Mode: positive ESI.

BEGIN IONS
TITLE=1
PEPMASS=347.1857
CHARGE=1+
347.1852 999 precursor
329.1747 235 C20H25O4+ (loss of H2O)
315.1588 243 C19H23O4+ (loss of CH4O)
301.1796 413 C19H25O3+ (loss of CH2O2)
287.1641 165 C18H23O3+ (loss of C2H4O2)
283.1689 296 C19H23O2+ (loss of CH2O2 + H2O)
269.1538 151 C18H21O2+ (loss of C2H6O3)
255.1745 453 C18H23O+ (loss of C2H4O4)
213.1283 150 C15H17O+
199.1117 176 C14H15O+
187.1115 186 C13H15O+
185.0959 182 C13H13O+
183.1166 266 C14H15+
171.1163 202 C13H15+
159.1172 262 C12H15+
157.1012 194 C12H13+
145.1016 166
133.1010 150
107.0856 150 C8H11+
95.0855 147 C7H11+
93.0700 146 C7H9+
81.0700 151 C6H9+
END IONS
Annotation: Composition C20H27O5+; not identified further. Confidence 1.00. Eluted at 547 s.

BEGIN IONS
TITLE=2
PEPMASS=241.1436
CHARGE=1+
227.1280 671 C12H19O4+ (loss of CH2)
209.1174 304 C12H17O3+ (loss of CH4O)
191.1067 830 C12H15O2+ (loss of CH6O2)
181.1223 999 C11H17O2+ (loss of C2H4O2)
173.0963 200 C12H13O+ (loss of CH8O3)
163.1118 901 C11H15O+ (loss of C2H6O3)
153.1275 733 C10H17O+ (loss of C3H4O3)
149.0962 124 C10H13O+ (loss of C3H8O3)
147.1169 114 C11H15+ (loss of C2H6O4)
145.1012 241
135.1168 353 C10H15+
131.0856 101 C10H11+
121.1012 198 C9H13+
111.0805 257 C7H11O+
111.0441 805 C6H7O2+
109.1012 221 C8H13+
107.0856 152 C8H11+
97.0648 107 C6H9O+
95.0855 103 C7H11+
93.0699 154 C7H9+
83.0493 257 C5H7O+
81.0701 122 C6H9+
END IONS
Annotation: Composition C13H21O4+; not identified further. Confidence 0.99. Eluted at 549 s.

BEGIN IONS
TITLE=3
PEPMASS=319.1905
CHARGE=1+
319.1896 999 precursor
301.1793 490 C19H25O3+ (loss of H2O)
287.1640 346 C18H23O3+ (loss of CH4O)
273.1844 226 C18H25O2+ (loss of CH2O2)
259.1691 240 C17H23O2+ (loss of C2H4O2)
251.2007 258
241.1591 212 C17H21O+ (loss of C2H6O3)
227.1434 207 C16H19O+ (loss of C3H8O3)
199.1117 225 C14H15O+
173.1324 257 C13H17+
171.1173 244 C13H15+
159.1169 261 C12H15+
145.1014 225
133.1012 261
121.1012 342 C9H13+
119.0856 252 C9H11+
109.1012 338 C8H13+
107.0855 304 C8H11+
105.0699 203 C8H9+
95.0855 324 C7H11+
93.0700 209 C7H9+
81.0700 291 C6H9+
END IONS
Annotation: Composition C19H27O4+; not identified further. Confidence 1.00. Eluted at 558 s.

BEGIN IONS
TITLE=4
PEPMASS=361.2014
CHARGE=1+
361.2005 999 precursor
343.1911 296 C21H27O4+ (loss of H2O)
329.1747 354 C20H25O4+ (loss of CH4O)
311.1631 269 C20H23O3+ (loss of CH6O2)
283.1693 237 C19H23O2+ (loss of C2H6O3)
275.2011 226 C18H27O2+ (loss of C3H2O3)
269.1537 281 C18H21O2+ (loss of C3H8O3)
191.1072 222 C12H15O2+
173.0962 225 C12H13O+
171.1164 220 C13H15+
161.0958 253 C11H13O+
157.1010 225 C12H13+
145.1009 264
137.0963 225 C9H13O+
133.1013 376
121.1015 379 C9H13+
119.0857 270 C9H11+
109.1012 363 C8H13+
107.0855 359 C8H11+
95.0855 422 C7H11+
93.0700 348 C7H9+
81.0702 364 C6H9+
END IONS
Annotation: Composition C21H29O5+; not identified further. Confidence 1.00. Eluted at 553 s.

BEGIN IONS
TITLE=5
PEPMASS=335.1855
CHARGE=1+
335.1847 997 precursor
317.2113 336
317.1746 515 C19H25O4+ (loss of H2O)
303.1952 737
303.1588 626 C18H23O4+ (loss of CH4O)
285.1840 369
257.1539 429 C17H21O2+ (loss of C2H6O3)
245.1536 999 C16H21O2+ (loss of C3H6O3)
243.1383 373 C16H19O2+ (loss of C3H8O3)
213.1276 517 C15H17O+
187.1120 351 C13H15O+
159.1171 429 C12H15+
149.0961 402 C10H13O+
145.1011 415
133.1015 330
123.0807 357 C8H11O+
121.1012 348 C9H13+
119.0857 462 C9H11+
109.0648 346 C7H9O+
107.0857 380 C8H11+
95.0856 396 C7H11+
93.0699 342 C7H9+
END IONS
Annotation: Composition C19H27O5+; not identified further. Confidence 0.99. Eluted at 553 s.

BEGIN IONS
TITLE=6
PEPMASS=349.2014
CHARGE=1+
349.2010 999 precursor
331.1903 657 C20H27O4+ (loss of H2O)
317.1753 511 C19H25O4+ (loss of CH4O)
299.1630 463 C19H23O3+ (loss of CH6O2)
289.1796 342 C18H25O3+ (loss of C2H4O2)
271.1692 537 C18H23O2+ (loss of C2H6O3)
257.1545 342 C17H21O2+ (loss of C3H8O3)
222.1253 445 C13H18O3+•
191.1066 344 C12H15O2+
190.0988 657 C12H14O2+•
171.1165 348 C13H15+
161.0602 445 C10H9O2+
145.1014 490
135.0805 372 C9H11O+
133.1012 407
119.0856 552 C9H11+
109.1014 358 C8H13+
109.0647 391 C7H9O+
107.0855 526 C8H11+
95.0856 340 C7H11+
93.0698 360 C7H9+
81.0701 351 C6H9+
END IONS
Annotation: Composition C20H29O5+; not identified further. Confidence 1.00. Eluted at 553 s.

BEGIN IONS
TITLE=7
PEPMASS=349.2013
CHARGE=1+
349.2005 999 precursor
331.1903 704 C20H27O4+ (loss of H2O)
317.1745 499 C19H25O4+ (loss of CH4O)
289.1796 622 C18H25O3+ (loss of C2H4O2)
285.1845 482 C19H25O2+ (loss of CH2O2 + H2O)
271.1689 591 C18H23O2+ (loss of C2H6O3)
257.1540 430 C17H21O2+ (loss of C3H8O3)
229.1229 411 C15H17O2+
189.1273 544 C13H17O+
175.1118 345 C12H15O+
161.0959 391 C11H13O+
157.1009 358 C12H13+
149.0962 372 C10H13O+
145.1012 386
135.0802 373 C9H11O+
133.1012 444
121.1009 345 C9H13+
119.0855 527 C9H11+
109.0649 351 C7H9O+
107.0854 649 C8H11+
105.0698 458 C8H9+
95.0855 406 C7H11+
END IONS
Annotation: C20H29O5+; most likely C20H28O5 as [M+H]+. No structure assigned. Confidence 0.83. Eluted at 559 s.

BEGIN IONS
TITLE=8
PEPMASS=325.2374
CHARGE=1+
293.2106 94 C18H29O3+ (loss of CH4O)
275.2003 999 C18H27O2+ (loss of CH6O2)
257.1899 185 C18H25O+ (loss of CH8O3)
247.2056 123
239.1794 88 C18H23+ (loss of CH10O4)
229.1953 119 C17H25+ (loss of C2H8O4)
177.1275 67 C12H17O+
175.1119 45
173.1326 77 C13H17+
159.1169 117 C12H15+
149.0962 44 C10H13O+
147.1169 87 C11H15+
145.1012 62
135.0805 82 C9H11O+
133.1013 55
121.1012 47 C9H13+
119.0856 65 C9H11+
107.0855 49 C8H11+
105.0699 42 C8H9+
95.0856 55 C7H11+
93.0699 69 C7H9+
81.0700 57 C6H9+
END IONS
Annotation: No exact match. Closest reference: FA 18:2;O3 ([M+H-H2O]+ 311.2217), shifted by +14.0157 (+CH2). That gives C19H33O4+. The formula is firmer than the structure. Eluted at 557 s.

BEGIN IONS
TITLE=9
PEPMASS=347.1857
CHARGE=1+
347.1844 999 precursor
329.1743 347 C20H25O4+ (loss of H2O)
315.1586 316 C19H23O4+ (loss of CH4O)
301.1800 275 C19H25O3+ (loss of CH2O2)
287.1643 274 C18H23O3+ (loss of C2H4O2)
273.1487 215 C17H21O3+ (loss of C3H6O2)
269.1533 264 C18H21O2+ (loss of C2H6O3)
241.1597 219 C17H21O+
173.1323 271 C13H17+
159.1169 238 C12H15+
157.1008 230 C12H13+
149.0960 231 C10H13O+
145.1014 280
133.1007 242
131.0855 319 C10H11+
121.1008 220 C9H13+
119.0858 250 C9H11+
109.1012 308 C8H13+
107.0854 321 C8H11+
95.0855 249 C7H11+
93.0700 257 C7H9+
81.0699 362 C6H9+
END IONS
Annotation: Composition C20H27O5+; not identified further. Confidence 0.99. Eluted at 554 s.

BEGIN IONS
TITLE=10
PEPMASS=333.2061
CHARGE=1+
333.2055 999 precursor
315.1953 630 C20H27O3+ (loss of H2O)
287.1636 277 C18H23O3+ (loss of C2H6O)
273.1490 294 C17H21O3+ (loss of C3H8O)
255.1744 272 C18H23O+ (loss of C2H6O3)
255.1365 268
227.1436 340 C16H19O+
213.1274 288 C15H17O+
209.1325 264
199.1118 275 C14H15O+
185.1329 259 C14H17+
171.1167 397 C13H15+
161.0962 264 C11H13O+
149.0969 263 C10H13O+
145.1012 393
135.0806 291 C9H11O+
133.1010 283
121.1011 263 C9H13+
119.0856 336 C9H11+
109.1012 360 C8H13+
107.0854 336 C8H11+
95.0856 280 C7H11+
END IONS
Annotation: Composition C20H29O4+; not identified further. Confidence 0.99. Eluted at 555 s.

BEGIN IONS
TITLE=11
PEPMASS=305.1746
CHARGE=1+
305.1743 999 precursor
287.1998 272
287.1638 562 C18H23O3+ (loss of H2O)
273.1481 253 C17H21O3+ (loss of CH4O)
259.1689 312 C17H23O2+ (loss of CH2O2)
245.1537 355 C16H21O2+ (loss of C2H4O2)
245.1167 221 C15H17O3+ (loss of C3H8O)
227.1430 260 C16H19O+ (loss of C2H6O3)
187.1115 233 C13H15O+
185.1326 222 C14H17+
171.1166 313 C13H15+
163.0752 338 C10H11O2+
159.1171 292 C12H15+
157.1011 268 C12H13+
145.1012 301
133.1010 225
121.1013 235 C9H13+
119.0855 276 C9H11+
109.0648 309 C7H9O+
107.0857 287 C8H11+
105.0699 224 C8H9+
93.0700 241 C7H9+
END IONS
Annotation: Composition C18H25O4+; not identified further. Confidence 1.00. Eluted at 552 s.

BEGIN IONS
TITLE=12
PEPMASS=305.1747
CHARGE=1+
305.1738 999 precursor
287.1640 762 C18H23O3+ (loss of H2O)
273.1487 249 C17H21O3+ (loss of CH4O)
259.1701 476 C17H23O2+ (loss of CH2O2)
245.1542 344 C16H21O2+ (loss of C2H4O2)
241.1584 229 C17H21O+ (loss of CH2O2 + H2O)
227.1436 253 C16H19O+ (loss of C2H6O3)
203.1066 221 C13H15O2+
199.1118 249 C14H15O+
185.1325 299 C14H17+
185.0969 216 C13H13O+
175.1115 225 C12H15O+
171.1167 320 C13H15+
161.0959 247 C11H13O+
159.1167 319 C12H15+
157.1015 299 C12H13+
147.1173 234 C11H15+
145.1011 304
119.0853 306 C9H11+
107.0855 271 C8H11+
95.0857 228 C7H11+
81.0702 219 C6H9+
END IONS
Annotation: Composition C18H25O4+; not identified further. Confidence 1.00. Eluted at 544 s.

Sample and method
Source given for the study: environmental samples
Instrument: Q Exactive
Preparation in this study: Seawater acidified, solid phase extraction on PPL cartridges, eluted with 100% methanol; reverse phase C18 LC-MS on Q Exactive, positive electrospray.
Extract: solid phase extraction (PPL), methanol
Material: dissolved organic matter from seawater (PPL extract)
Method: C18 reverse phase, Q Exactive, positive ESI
Data set: Lab ETNP 2017 and 2018
Tags: DOM, marine metabolomes
